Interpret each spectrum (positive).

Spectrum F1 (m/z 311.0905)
TOP (> 50 %): [311.0914 [C18H15O5+ precursor]]
MID (4–15 %): [265.0850 [C17H13O3+ (CH2O2 lost)] / 237.0911 [C16H13O2+ (C2H2O3 lost)] / 77.0951 / 55.0186 [C3H3O+]]
Assignment: Ion formula C18H15O5+; adduct and structure open. (p = 0.97). Eluted at 171 s.

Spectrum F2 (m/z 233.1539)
TOP (> 50 %): [233.1535 [C15H21O2+ precursor]]
HIGH (15–50 %): [135.0805 [C9H11O+ (C6H10O lost)]]
MID (4–15 %): [215.1434 [C15H19O+ (H2O lost)] / 189.1269 [C13H17O+ (C2H4O lost)] / 173.1326 [C13H17+ (C2H4O2 lost)] / 159.0799 [C11H11O+ (C4H10O lost)] / 149.0964 [C10H13O+ (C5H8O lost)] / 123.0801 [C8H11O+] / 119.0858 [C9H11+] / 105.0697 [C8H9+]]
Assignment: Ion formula C15H21O2+; adduct and structure open. (p = 0.99). Eluted at 177 s.
Structure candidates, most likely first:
- CC1CCC(=O)C2(O)CC(=O)C3C(C3(C)C)C12C as [M+H-H2O]+: 0.13
- Dictyophorine A, C=C(C)C1CCC2(C)CC(=O)C=C(C)C23OC13 as [M+H]+: 0.04
- something else: 0.83

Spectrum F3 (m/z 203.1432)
TOP (> 50 %): [159.1169 [C12H15+ (C2H4O lost)]]
HIGH (15–50 %): [203.1430 [C14H19O+ precursor] / 119.0856 [C9H11+ (C5H8O lost)]]
MID (4–15 %): [185.1320 [C14H17+ (H2O lost)] / 133.0646 [C9H9O+ (C5H10 lost)]]
Assignment: Ion formula C14H19O+; adduct and structure open. (p = 0.99). Eluted at 178 s.

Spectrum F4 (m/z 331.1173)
TOP (> 50 %): [149.0599 [C9H9O2+]]
HIGH (15–50 %): [313.1074 [C18H17O5+ (H2O lost)] / 123.0442 [C7H7O2+]]
MID (4–15 %): [331.1179 [C18H19O6+ precursor] / 295.0967 [C18H15O4+ (2 H2O lost)] / 165.0545 [C9H9O3+]]
Assignment: Likely formula C18H18O6 ([M+H]+, ion C18H19O6+). (p = 0.99). Eluted at 180 s.
Structure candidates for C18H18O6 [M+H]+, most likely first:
- 3,4-bis[(3,4-dihydroxyphenyl)methyl]oxolan-2-one, O=C1OCC(Cc2ccc(O)c(O)c2)C1Cc1ccc(O)c(O)c1: 0.13
- O=C1OCC(Cc2cc(O)cc(O)c2)C1Cc1cc(O)cc(O)c1 (in silico): 0.06
- something else: 0.81

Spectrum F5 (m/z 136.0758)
TOP (> 50 %): [136.0758 [C8H10NO+ precursor]]
HIGH (15–50 %): [91.0544 [C7H7+ (CH3NO lost)]]
MID (4–15 %): [108.0809 [C7H10N+ (CO lost)] / 93.0701 [C7H9+ (HNCO lost)]]
LOW (≤ 4 %): [126.0549 / 108.0443 [C6H6NO+ (C2H4 lost)] / 95.0490 [C6H7O+ (C2H3N lost)] / 81.0700 [C6H9+ (C2HNO lost)] / 56.9653 / 53.0391 [C4H5+ (C4H5NO lost)]]
Assignment: Ion formula C8H10NO+; adduct and structure open. (p = 1.00). Eluted at 187 s.

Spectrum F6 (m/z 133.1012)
TOP (> 50 %): [133.1012 [C10H13+ precursor] / 105.0700 [C8H9+ (C2H4 lost)]]
HIGH (15–50 %): [91.0543 [C7H7+ (C3H6 lost)]]
MID (4–15 %): [67.0546 [C5H7+ (C5H6 lost)]]
Assignment: Ion formula C10H13+; adduct and structure open. (p = 1.00). Eluted at 192 s.

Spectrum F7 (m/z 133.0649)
TOP (> 50 %): [133.0648 [C9H9O+ precursor]]
HIGH (15–50 %): [105.0700 [C8H9+ (CO lost)]]
MID (4–15 %): [91.0542 [C7H7+ (C2H2O lost)]]
LOW (≤ 4 %): [103.0541 [C8H7+ (CH2O lost)]]
Assignment: Ion formula C9H9O+; adduct and structure open. (p = 1.00). Eluted at 193 s.

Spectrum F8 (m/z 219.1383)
TOP (> 50 %): [219.1381 [C14H19O2+ precursor] / 177.0909 [C11H13O2+ (C3H6 lost)]]
MID (4–15 %): [191.1073 [C12H15O2+ (C2H4 lost)] / 173.1321 [C13H17+ (CH2O2 lost)] / 164.0839 / 163.0756 [C10H11O2+ (C4H8 lost)] / 159.1174 [C12H15+ (C2H4O2 lost)] / 149.0962 [C10H13O+ (C4H6O lost)] / 131.0850 [C10H11+ (C4H8O2 lost)]]
LOW (≤ 4 %): [191.1422 [C13H19O+ (CO lost)]]
Assignment: Ion formula C14H19O2+; adduct and structure open. (p = 0.99). Eluted at 195 s.
Structure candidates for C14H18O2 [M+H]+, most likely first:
- 2,2,7,7-tetramethyl-3,6-dihydrofuro[3,2-g][1]benzofuran, CC1(C)Cc2ccc3c(c2O1)OC(C)(C)C3: 0.12
- 3,8-dimethyl-2,3,4,7,8,9-hexahydropyrano[2,3-g]chromene, CC1COc2cc3c(cc2C1)OCC(C)C3: 0.05
- 2,2-dimethyl-7-(2-methylprop-2-enoxy)-3H-1-benzofuran, C=C(C)COc1cccc2c1OC(C)(C)C2: 0.04
- something else: 0.79

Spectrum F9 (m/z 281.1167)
TOP (> 50 %): [281.1171 [C18H17O3+ precursor] / 107.0492 [C7H7O+]]
HIGH (15–50 %): [263.1066 [C18H15O2+ (H2O lost)] / 187.0754 [C12H11O2+ (C6H6O lost)] / 161.0598 [C10H9O2+] / 145.0649 [C10H9O+] / 133.0648 [C9H9O+]]
MID (4–15 %): [239.1065 [C16H15O2+ (C2H2O lost)] / 159.0805 [C11H11O+]]
LOW (≤ 4 %): [235.1123 [C17H15O+ (CH2O2 lost)]]
Assignment: Ion formula C18H17O3+; adduct and structure open. (p = 1.00). Eluted at 196 s.
Structure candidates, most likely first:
- Enterolactone, O=C1OCC(Cc2cccc(O)c2)C1Cc1cccc(O)c1 as [M+H-H2O]+: 0.24
- O=CC(=Cc1ccc(O)cc1)CC=Cc1ccc(O)cc1 as [M+H]+: 0.09
- something else: 0.67

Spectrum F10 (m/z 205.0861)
TOP (> 50 %): [145.0649 [C10H9O+ (C2H4O2 lost)]]
HIGH (15–50 %): [205.0859 [C12H13O3+ precursor] / 187.0752 [C12H11O2+ (H2O lost)] / 159.0805 [C11H11O+ (CH2O2 lost)]]
Assignment: Ion formula C12H13O3+; adduct and structure open. (p = 1.00). Eluted at 196 s.

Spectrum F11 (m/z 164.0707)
TOP (> 50 %): [136.0758 [C8H10NO+ (CO lost)]]
HIGH (15–50 %): [164.0706 [C9H10NO2+ precursor]]
MID (4–15 %): [147.1168 / 113.9638 / 81.0701 [C6H9+ (C3HNO2 lost)]]
Assignment: Ion formula C9H10NO2+; adduct and structure open. (p = 0.98). Eluted at 201 s.
Structure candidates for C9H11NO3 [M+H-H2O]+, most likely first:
- Tyrosine, NC(Cc1ccc(O)cc1)C(=O)O: 0.15
- 2-(2-imino-6-oxocyclohexylidene)propanoic acid, CC(C(=O)O)=C1C(=N)CCCC1=O: 0.05
- CC(=O)c1c(CO)cnc(C)c1O: 0.04
- 3-Hydroxyphenylalanine, NC(Cc1cccc(O)c1)C(=O)O: 0.03
- something else: 0.73

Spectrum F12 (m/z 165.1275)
TOP (> 50 %): [165.1274 [C11H17O+ precursor] / 147.1168 [C11H15+ (H2O lost)]]
HIGH (15–50 %): [121.1013 [C9H13+ (C2H4O lost)] / 119.0857 [C9H11+ (C2H6O lost)] / 107.0856 [C8H11+ (C3H6O lost)] / 105.0699 [C8H9+ (C3H8O lost)] / 81.0702 [C6H9+ (C5H8O lost)]]
MID (4–15 %): [142.9675 / 120.0810 / 97.0647 [C6H9O+ (C5H8 lost)]]
Assignment: Formula only (level 4): ion C11H17O+; adduct uncertain. Eluted at 202 s.

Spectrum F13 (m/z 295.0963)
TOP (> 50 %): [295.0964 [C18H15O4+ precursor]]
HIGH (15–50 %): [267.1016 [C17H15O3+ (CO lost)] / 253.0860 [C16H13O3+ (C2H2O lost)] / 249.0911 [C17H13O2+ (CH2O2 lost)] / 225.0912 [C15H13O2+ (C3H2O2 lost)]]
MID (4–15 %): [277.0859 [C18H13O3+ (H2O lost)] / 221.0962 [C16H13O+ (C2H2O3 lost)]]
LOW (≤ 4 %): [239.1069 [C16H15O2+ (C2O2 lost)] / 211.0750 [C14H11O2+ (C4H4O2 lost)] / 207.0802 [C15H11O+ (C3H4O3 lost)]]
Assignment: Ion formula C18H15O4+; adduct and structure open. (p = 1.00). Eluted at 204 s.

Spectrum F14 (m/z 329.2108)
TOP (> 50 %): [329.2115 [C21H29O3+ precursor]]
HIGH (15–50 %): [311.2003 [C21H27O2+ (H2O lost)] / 173.1330 [C13H17+] / 159.1174 [C12H15+] / 145.1013 [C11H13+]]
MID (4–15 %): [311.1660 / 283.1700 [C19H23O2+ (C2H6O lost)] / 119.0854 [C9H11+] / 105.0703 [C8H9+] / 81.0700 [C6H9+]]
Assignment: Ion formula C21H29O3+; adduct and structure open. (p = 1.00). Eluted at 205 s.

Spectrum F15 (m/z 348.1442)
TOP (> 50 %): [295.0962 [C18H15O4+ (2 H2O + NH3 lost)]]
HIGH (15–50 %): [267.1015 [C17H15O3+ (CH7NO3 lost)]]
MID (4–15 %): [313.1071 [C18H17O5+ (H2O + NH3 lost)] / 296.1003 / 249.0908 [C17H13O2+ (CH9NO4 lost)] / 221.0966 [C16H13O+]]
Assignment: Likely formula C18H18O6 ([M+NH4]+, ion C18H22NO6+). (p = 0.98). Eluted at 206 s.

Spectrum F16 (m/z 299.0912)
TOP (> 50 %): [107.0492 [C7H7O+]]
HIGH (15–50 %): [253.0861 [C16H13O3+ (CH2O2 lost)] / 239.0701 [C15H11O3+ (C2H4O2 lost)]]
MID (4–15 %): [281.0813 [C17H13O4+ (H2O lost)] / 161.0600 [C10H9O2+]]
Assignment: Ion formula C17H15O5+; adduct and structure open. (p = 1.00). Eluted at 210 s.

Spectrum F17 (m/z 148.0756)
TOP (> 50 %): [148.0755 [C9H10NO+ precursor]]
HIGH (15–50 %): [106.0653 [C7H8N+ (C2H2O lost)]]
MID (4–15 %): [120.0809 [C8H10N+ (CO lost)] / 119.0854 / 93.0698 [C7H9+ (C2HNO lost)] / 91.9118 / 91.0542 [C7H7+ (C2H3NO lost)] / 84.0807 / 84.0449 [C4H6NO+ (C5H4 lost)] / 79.0543 [C6H7+ (C3H3NO lost)]]
Assignment: Ion formula C9H10NO+; adduct and structure open. (p = 0.99). Eluted at 211 s.

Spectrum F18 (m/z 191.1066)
TOP (> 50 %): [191.1066 [C12H15O2+ precursor]]
HIGH (15–50 %): [173.0964 [C12H13O+ (H2O lost)] / 163.1121 [C11H15O+ (CO lost)] / 145.1009 [C11H13+ (CH2O2 lost)] / 131.0853 [C10H11+ (C2H4O2 lost)]]
MID (4–15 %): [135.1168 [C10H15+ (C2O2 lost)] / 123.9001 / 121.1010 [C9H13+ (C3H2O2 lost)] / 107.0493 [C7H7O+ (C5H8O lost)] / 79.0545 [C6H7+]]
Assignment: Ion formula C12H15O2+; adduct and structure open. (p = 1.00). Eluted at 212 s.

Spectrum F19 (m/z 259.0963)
TOP (> 50 %): [139.0390 [C7H7O3+]]
HIGH (15–50 %): [259.0960 [C15H15O4+ precursor] / 153.0544 [C8H9O3+]]
MID (4–15 %): [255.9839 / 221.0063 / 139.1116 / 121.0157 / 107.0490 [C7H7O+] / 61.9224]
Assignment: Ion formula C15H15O4+; adduct and structure open. (p = 1.00). Eluted at 213 s.

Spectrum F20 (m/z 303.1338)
TOP (> 50 %): [257.1284 [C15H17N2O2+ (CH2O2 lost)] / 180.1020 [C10H14NO2+]]
HIGH (15–50 %): [285.1235 [C16H17N2O3+ (H2O lost)] / 229.1334 [C14H17N2O+ (C2H2O3 lost)] / 137.0235 [C7H5O3+] / 124.0758 [C7H10NO+]]
MID (4–15 %): [303.1332 [C16H19N2O4+ precursor] / 243.1133 [C14H15N2O2+ (C2H4O2 lost)] / 138.0914 [C8H12NO+]]
Assignment: Likely formula C16H18N2O4 ([M+H]+, ion C16H19N2O4+). (p = 0.93). Eluted at 214 s.
Structure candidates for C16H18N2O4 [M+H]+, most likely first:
- C=CC1=C(C)C(=CC2=C(C)C(CCC(=O)O)C(=O)N2)NC1=O: 0.17
- something else: 0.83

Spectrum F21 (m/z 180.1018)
TOP (> 50 %): [180.1019 [C10H14NO2+ precursor]]
MID (4–15 %): [138.0913 [C8H12NO+ (C2H2O lost)] / 134.0121 / 121.0885 [C8H11N+•] / 120.0808 [C8H10N+ (C2H4O2 lost)]]
LOW (≤ 4 %): [162.0906 [C10H12NO+ (H2O lost)] / 136.1122 [C9H14N+ (CO2 lost)] / 134.0966 [C9H12N+ (CH2O2 lost)] / 97.9913 / 56.9652]
Assignment: Ion formula C10H14NO2+; adduct and structure open. (p = 0.99). Eluted at 216 s.

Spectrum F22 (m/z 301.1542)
TOP (> 50 %): [148.0757 [C9H10NO+]]
HIGH (15–50 %): [255.1128 [C15H15N2O2+ (C2H6O lost)]]
MID (4–15 %): [301.1543 [C17H21N2O3+ precursor] / 273.1588 [C16H21N2O2+ (CO lost)] / 259.1432 [C15H19N2O2+ (C2H2O lost)] / 227.1182 [C14H15N2O+ (C3H6O2 lost)] / 135.0676 / 124.0758 [C7H10NO+]]
Assignment: Ion formula C17H21N2O3+; adduct and structure open. (p = 1.00). Eluted at 217 s.

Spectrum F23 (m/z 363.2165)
TOP (> 50 %): [363.2168 [C21H31O5+ precursor] / 193.1224 [C12H17O2+] / 175.1118 [C12H15O+] / 147.1167 [C11H15+]]
HIGH (15–50 %): [345.2061 [C21H29O4+ (H2O lost)]]
MID (4–15 %): [119.0854 [C9H11+] / 105.0699 [C8H9+]]
Assignment: Ion formula C21H31O5+; adduct and structure open. (p = 1.00). Eluted at 219 s.
Structure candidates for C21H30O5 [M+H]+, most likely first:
- Poststerone, CC(=O)C1CCC2(O)C3=CC(=O)C4CC(O)C(O)CC4(C)C3CCC12C: 0.12
- Chaetopenoid D, CCC(C=CC=CC(=O)OC1C=CC2=CC(O)C(O)CC2(C)C1C)CO: 0.11
- something else: 0.77

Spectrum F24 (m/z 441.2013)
TOP (> 50 %): [177.0545 [C10H9O3+]]
HIGH (15–50 %): [265.1548 [C14H21N2O3+] / 145.0284 [C9H5O2+]]
MID (4–15 %): [248.1283 [C14H18NO3+]]
Assignment: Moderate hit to Diferuloyl putrescine, COc1cc(C=CC(=O)NCCCCNC(=O)C=Cc2ccc(O)c(OC)c2)ccc1O; C24H28N2O6 as [M+H]+. The formula is firmer than the structure. Eluted at 220 s.

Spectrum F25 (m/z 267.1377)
TOP (> 50 %): [107.0491 [C7H7O+]]
HIGH (15–50 %): [267.1379 [C18H19O2+ precursor] / 147.0804 [C10H11O+] / 133.0648 [C9H9O+]]
MID (4–15 %): [159.0808 [C11H11O+] / 121.0649 [C8H9O+]]
Assignment: Ion formula C18H19O2+; adduct and structure open. (p = 1.00). Eluted at 222 s.

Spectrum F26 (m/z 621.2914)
TOP (> 50 %): [452.2189 [C25H30N3O5+] / 339.1339 [C19H19N2O4+] / 313.1538 [C18H21N2O3+] / 311.1382 [C18H19N2O3+] / 166.0862 [C9H12NO2+] / 164.0707 [C9H10NO2+] / 148.0760 [C9H10NO+] / 140.0703 [C7H10NO2+]]
HIGH (15–50 %): [436.2225 [C25H30N3O4+] / 297.1211 [C14H19NO6+•]]
Assignment: Likely formula C33H40N4O8 ([M+H]+, ion C33H41N4O8+). (p = 0.96). Eluted at 223 s.

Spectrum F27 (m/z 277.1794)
TOP (> 50 %): [277.1797 [C17H25O3+ precursor] / 231.1740 [C16H23O+ (CH2O2 lost)] / 123.0804 [C8H11O+]]
HIGH (15–50 %): [213.1633 [C16H21+ (CH2O2 + H2O lost)] / 121.1011 [C9H13+] / 109.0648 [C7H9O+] / 95.0855 [C7H11+]]
MID (4–15 %): [135.1166 [C10H15+] / 97.0648 [C6H9O+] / 93.0699 [C7H9+]]
Assignment: Ion formula C17H25O3+; adduct and structure open. (p = 1.00). Eluted at 228 s.

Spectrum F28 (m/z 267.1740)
TOP (> 50 %): [267.1742 [C19H23O+ precursor] / 211.1118 [C15H15O+ (C4H8 lost)]]
HIGH (15–50 %): [225.1280 [C16H17O+ (C3H6 lost)] / 209.1325 [C16H17+ (C3H6O lost)] / 169.1012 [C13H13+ (C6H10O lost)]]
MID (4–15 %): [249.1632 [C19H21+ (H2O lost)] / 207.1177 [C16H15+ (C3H8O lost)] / 197.0966 [C14H13O+ (C5H10 lost)] / 187.1114 [C13H15O+ (C6H8 lost)] / 173.0964 [C12H13O+ (C7H10 lost)]]
Assignment: Ion formula C19H23O+; adduct and structure open. (p = 0.99). Eluted at 229 s.

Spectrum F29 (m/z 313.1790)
TOP (> 50 %): [267.1741 [C19H23O+ (CH2O2 lost)] / 211.1118 [C15H15O+]]
MID (4–15 %): [268.1772 / 249.1629 [C19H21+ (CH2O2 + H2O lost)] / 225.1266 [C16H17O+ (C4H8O2 lost)] / 209.1328 [C16H17+] / 197.0961 [C14H13O+] / 187.1117 [C13H15O+] / 173.0961 [C12H13O+] / 95.0856 [C7H11+]]
Assignment: Ion formula C20H25O3+; adduct and structure open. (p = 1.00). Eluted at 229 s.

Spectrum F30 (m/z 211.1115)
TOP (> 50 %): [211.1094 [C15H15O+ precursor] / 183.1170 [C14H15+ (CO lost)] / 169.1009 [C13H13+ (C2H2O lost)]]
HIGH (15–50 %): [182.1085 [C14H14+•] / 168.0935 [C13H12+•] / 155.0858 [C12H11+ (C3H4O lost)]]
MID (4–15 %): [197.1063 / 91.9099]
Assignment: Ion formula C15H15O+; adduct and structure open. (p = 1.00). Eluted at 230 s.

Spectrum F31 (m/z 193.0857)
TOP (> 50 %): [193.0857 [C11H13O3+ precursor] / 175.0752 [C11H11O2+ (H2O lost)] / 107.0491 [C7H7O+ (C4H6O2 lost)]]
HIGH (15–50 %): [151.0391 [C8H7O3+ (C3H6 lost)] / 149.0959 [C10H13O+ (CO2 lost)] / 135.0440 [C8H7O2+ (C3H6O lost)] / 55.0547 [C4H7+]]
MID (4–15 %): [121.0648 [C8H9O+ (C3H4O2 lost)] / 121.0285 [C7H5O2+ (C4H8O lost)] / 58.0657]
Assignment: Ion formula C11H13O3+; adduct and structure open. (p = 1.00). Eluted at 234 s.

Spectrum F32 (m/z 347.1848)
TOP (> 50 %): [201.0910 [C13H13O2+]]
HIGH (15–50 %): [329.1749 [C20H25O4+ (H2O lost)]]
MID (4–15 %): [347.1844 [C20H27O5+ precursor] / 283.1701 [C19H23O2+ (CH2O2 + H2O lost)] / 227.1068 [C15H15O2+] / 219.1016 [C13H15O3+] / 213.0907 [C14H13O2+] / 161.0600 [C10H9O2+] / 159.0807 [C11H11O+]]
Assignment: Ion formula C20H27O5+; adduct and structure open. (p = 1.00). Eluted at 237 s.

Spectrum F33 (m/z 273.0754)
TOP (> 50 %): [273.0754 [C15H13O5+ precursor] / 123.0440 [C7H7O2+]]
HIGH (15–50 %): [255.0648 [C15H11O4+ (H2O lost)] / 227.0703 [C14H11O3+ (CH2O2 lost)] / 179.0338 [C9H7O4+ (C6H6O lost)] / 151.0389 [C8H7O3+] / 107.0491 [C7H7O+] / 95.0491 [C6H7O+]]
MID (4–15 %): [153.0184 [C7H5O4+]]
Assignment: Level 3: related to the [M+H]+ ion of Dihydrodaidzein, O=C1c2ccc(O)cc2OCC1c1ccc(O)cc1, with +O (+15.9949 Da). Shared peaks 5, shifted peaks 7. So [M+H]+ of C15H12O5. Suggests an extra oxygen (hydroxylated or oxidized form). The link is tentative. Eluted at 239 s.

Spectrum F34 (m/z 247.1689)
TOP (> 50 %): [247.1692 [C16H23O2+ precursor]]
HIGH (15–50 %): [229.1588 [C16H21O+ (H2O lost)] / 201.1636 [C15H21+ (CH2O2 lost)] / 123.0440 [C7H7O2+] / 109.1010 [C8H13+] / 95.0856 [C7H11+]]
MID (4–15 %): [173.0961 [C12H13O+ (C4H10O lost)] / 159.1169 [C12H15+ (C4H8O2 lost)] / 145.1010 [C11H13+] / 123.1169 [C9H15+]]
Assignment: Ion formula C16H23O2+; adduct and structure open. (p = 1.00). Eluted at 242 s.

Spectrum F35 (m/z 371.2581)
TOP (> 50 %): [371.2584 [C24H35O3+ precursor] / 353.2474 [C24H33O2+ (H2O lost)]]
HIGH (15–50 %): [335.2368 [C24H31O+ (2 H2O lost)] / 261.1849 [C17H25O2+] / 243.1743 [C17H23O+] / 229.1588 [C16H21O+] / 133.1011 [C10H13+] / 123.0805 [C8H11O+] / 119.0856 [C9H11+] / 95.0855 [C7H11+]]
Assignment: Ion formula C24H35O3+; adduct and structure open. Likely class: Steroids and steroid derivatives. (p = 1.00). Eluted at 246 s.

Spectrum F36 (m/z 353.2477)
TOP (> 50 %): [353.2480 [C24H33O2+ precursor]]
HIGH (15–50 %): [335.2366 [C24H31O+ (H2O lost)] / 225.1638 [C17H21+] / 211.1484 [C16H19+]]
MID (4–15 %): [307.2419 [C23H31+ (CH2O2 lost)] / 243.1368 / 197.1322 [C15H17+] / 171.1170 [C13H15+] / 123.0804 [C8H11O+] / 81.0700 [C6H9+]]
Assignment: Ion formula C24H33O2+; adduct and structure open. (p = 1.00). Eluted at 246 s.

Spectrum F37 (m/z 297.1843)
TOP (> 50 %): [297.1844 [C20H25O2+ precursor] / 209.1325 [C16H17+ (C4H8O2 lost)]]
HIGH (15–50 %): [251.1797 [C19H23+ (CH2O2 lost)] / 173.1326 [C13H17+]]
MID (4–15 %): [237.1277 [C17H17O+ (C3H8O lost)] / 181.1011 [C14H13+] / 167.0856 [C13H11+] / 147.1169 [C11H15+] / 131.0857 [C10H11+] / 113.0595 [C6H9O2+]]
Assignment: Ion formula C20H25O2+; adduct and structure open. (p = 1.00). Eluted at 246 s.

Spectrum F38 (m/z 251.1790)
TOP (> 50 %): [251.1794 [C19H23+ precursor] / 209.1325 [C16H17+ (C3H6 lost)]]
HIGH (15–50 %): [167.0858 [C13H11+ (C6H12 lost)]]
MID (4–15 %): [208.1246 / 193.1001 / 181.1008 [C14H13+ (C5H10 lost)]]
Assignment: Ion formula C19H23+; adduct and structure open. (p = 1.00). Eluted at 246 s.

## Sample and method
Organism or sample type: Mus musculus
Acquired on: Q Exactive
Study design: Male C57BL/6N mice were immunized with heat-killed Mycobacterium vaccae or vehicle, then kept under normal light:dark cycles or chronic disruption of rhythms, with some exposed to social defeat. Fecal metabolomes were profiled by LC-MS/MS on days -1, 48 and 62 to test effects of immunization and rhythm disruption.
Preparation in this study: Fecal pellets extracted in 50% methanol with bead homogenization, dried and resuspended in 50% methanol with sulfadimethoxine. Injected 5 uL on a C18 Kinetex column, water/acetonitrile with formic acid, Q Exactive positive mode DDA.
Setting: normal light:dark cycle
Time: day -1
Strain: C57BL/6N
Material: feces
Method: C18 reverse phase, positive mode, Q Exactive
Treatment: vehicle (borate-buffered saline)
Social defeat: SHC
Latitude and longitude as deposited: 40.10 N, 107.25 W
Project: ONR Primary - Stool
